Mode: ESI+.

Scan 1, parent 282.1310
70.0654  89 (C4H8N+), 84.0808  154 (C5H10N+), 100.0757  471 (C5H10NO+), 136.0621  275, 162.0412  240,
207.0995  108 (C10H16NaO3+ (C2H5NO2 lost)), 236.1765  138, 238.1918  132, 264.1212  389 (C12H19NNaO4+ (H2O lost)), 282.1315  1000 (C12H21NNaO5+ (precursor))
Interpretation: C12H21NNaO5+; most likely C12H21NO5 as [M+Na]+. No structure assigned. This ion alone may not settle the call. (p = 0.91). tR 2.1 min.

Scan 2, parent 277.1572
70.0654  533 (C4H8N+), 84.0810  57 (C5H10N+), 86.0966  42 (C5H12N+), 97.1004  27, 118.0684  1000 (C5H12NS+),
120.0805  205 (C8H10N+), 167.0881  29, 183.0052  26, 210.0703  187, 277.1571  167 (C12H25N2O3S+ (precursor))
Interpretation: C12H25N2O3S+; most likely C12H24N2O3S as [M+H]+. No structure assigned. Class: Carboxylic acids and derivatives. (p = 0.98). tR 2.1 min.

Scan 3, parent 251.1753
84.0807  156 (C5H10N+), 86.0601  183 (C4H8NO+), 91.0543  68 (C7H7+), 97.1012  40 (C7H13+), 107.0489  58 (C7H7O+),
136.0613  141, 148.1124  42 (C10H14N+), 151.1228  207 (C9H15N2+), 207.0525  41, 251.1754  1000 (C14H23N2O2+ (precursor))
Interpretation: Ion formula C14H23N2O2+; adduct and structure open. (p = 0.94). tR 2.1 min.

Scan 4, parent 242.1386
84.0806  82 (C5H10N+), 86.0966  188 (C5H12N+), 107.0856  95 (C8H11+), 125.0960  217 (C8H13O+), 126.0547  119 (C6H8NO2+),
162.0548  109 (C9H8NO2+ (C3H12O2 lost)), 196.1332  1000 (C11H18NO2+ (CH2O2 lost)), 214.1442  408 (C11H20NO3+ (CO lost)), 224.1287  440 (C12H18NO3+ (H2O lost)), 242.1384  478 (C12H20NO4+ (precursor))
Interpretation: Ion formula C12H20NO4+; adduct and structure open. (p = 0.98). tR 2.2 min.
Ranked candidates for C12H21NO5 [M+H-H2O]+: CC(NC(=O)CCCCCCCC(=O)O)C(=O)O (in silico): 0.15; not listed: 0.85

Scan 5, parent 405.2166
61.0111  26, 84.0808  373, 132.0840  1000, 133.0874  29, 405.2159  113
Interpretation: Unassigned. tR 2.2 min.

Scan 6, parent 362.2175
60.0812  175 (C3H10N+), 85.0284  453 (C4H5O2+), 95.0854  369 (C7H11+), 137.0962  250 (C9H13O+), 139.0749  101 (C8H11O2+),
165.0909  413 (C10H13O2+), 183.1018  114 (C10H15O3+), 201.1119  138 (C10H17O4+), 239.1274  281, 362.2166  1000 (C17H32NO7+ (precursor))
Interpretation: Lipid CAR 10:1;O3 (C17H31NO7, [M+H]+); chains and positions are not fixed. (p = 0.97). tR 2.2 min.

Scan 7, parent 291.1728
84.0808  347 (C5H10N+), 98.0967  32, 132.0840  1000 (C6H14NS+), 291.1733  144 (C13H27N2O3S+ (precursor))
Interpretation: C13H27N2O3S+; most likely C13H26N2O3S as [M+H]+. No structure assigned. Class: Carboxylic acids and derivatives. (p = 1.00). tR 2.2 min.

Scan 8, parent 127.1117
57.0339  1000 (C3H5O+ (C5H10 lost)), 67.0545  97 (C5H7+ (C3H8O lost)), 69.0702  43 (C5H9+ (C3H6O lost)), 81.0336  29, 81.0700  39,
82.0653  60, 86.0964  68, 109.0283  48, 109.1011  508 (C8H13+ (H2O lost)), 127.1116  374 (C8H15O+ (precursor))
Interpretation: C8H15O+; most likely C8H14O as [M+H]+. No structure assigned. Class: Organooxygen compounds. (p = 0.86). tR 2.3 min.
Ranked candidates for C8H14O [M+H]+: octenal, CCCCCC=CC=O: 0.48; oct-6-en-3-one, CC=CCCC(=O)CC: 0.07; 5-methylhept-2-enal, CCC(C)CC=CC=O: 0.03; not listed: 0.42

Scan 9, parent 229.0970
70.0654  102 (C4H8N+), 72.0807  22, 86.0964  91, 116.0702  49, 146.0596  38 (C9H8NO+ (C4H5NO lost)),
182.0932  54, 183.0913  944 (C12H11N2+ (CH2O2 lost)), 184.0940  61, 188.0697  45 (C11H10NO2+ (C2H3N lost)), 229.0970  1000 (C13H13N2O2+ (precursor))
Interpretation: Best ion formula, uncertain: C13H13N2O2+. (p = 0.76). tR 2.3 min.
Ranked candidates for C13H12N2O2 [M+H]+: CC1=NC(C(=O)O)Cc2c1[nH]c1ccccc21: 0.32; not listed: 0.68

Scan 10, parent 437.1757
70.0653  367 (C4H8N+), 84.0445  327 (C4H6NO+), 128.0704  240 (C6H10NO2+), 129.0657  232 (C5H9N2O2+), 132.0653  582 (C5H10NO3+),
146.0811  1000 (C6H12NO3+), 160.0606  182 (C6H10NO4+), 287.1230  175 (C12H19N2O6+), 305.1352  277 (C12H21N2O7+), 419.1671  159 (C17H27N2O10+ (H2O lost))
Interpretation: Best ion formula, uncertain: C17H29N2O11+. (p = 0.55). tR 2.3 min.

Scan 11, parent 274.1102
88.0392  690 (C3H6NO2+), 91.0541  817 (C7H7+), 105.0698  1000 (C8H9+), 119.0491  613 (C8H7O+), 133.0646  619 (C9H9O+),
137.0596  400 (C8H9O2+), 151.0753  906 (C9H11O2+), 179.0701  848 (C10H11O3+ (C2H9NOS lost)), 197.0807  926 (C10H13O4+ (C2H7NS lost)), 257.0838  525 (C12H17O4S+ (NH3 lost))
Interpretation: Best ion formula, uncertain: C12H20NO4S+. (p = 0.73). tR 2.3 min.

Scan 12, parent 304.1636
55.0548  64 (C4H7+), 72.0810  837 (C4H10N+), 84.0810  140 (C5H10N+), 86.0965  142 (C5H12N+), 118.0502  117,
130.0499  96, 146.0604  137 (C9H8NO+), 159.0917  108 (C10H11N2+), 188.0704  1000 (C11H10NO2+), 205.0974  615 (C11H13N2O2+ (C5H9NO lost))
Interpretation: Formula C16H21N3O3, ion [M+H]+. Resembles Val-trp (CC(C)C(N)C(=O)NC(Cc1c[nH]c2ccccc12)C(=O)O) but not peak for peak; possibly an isomer. Belongs to Organic acids and derivatives > Carboxylic acids and derivatives. tR 2.4 min.

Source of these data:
Organism or sample type: Mus musculus
MS platform: Q Exactive
Sample metadata: extract: methanol-water (1:1); sleep: ad libitum; treatment: MV; method: C18 reverse phase, positive mode, Q Exactive; time: pre sleep deprivation; latitude and longitude as deposited: 42.06 N, 87.67 W; strain: C57BL/6N; material: stool
Dataset: ONR Primary - Stool
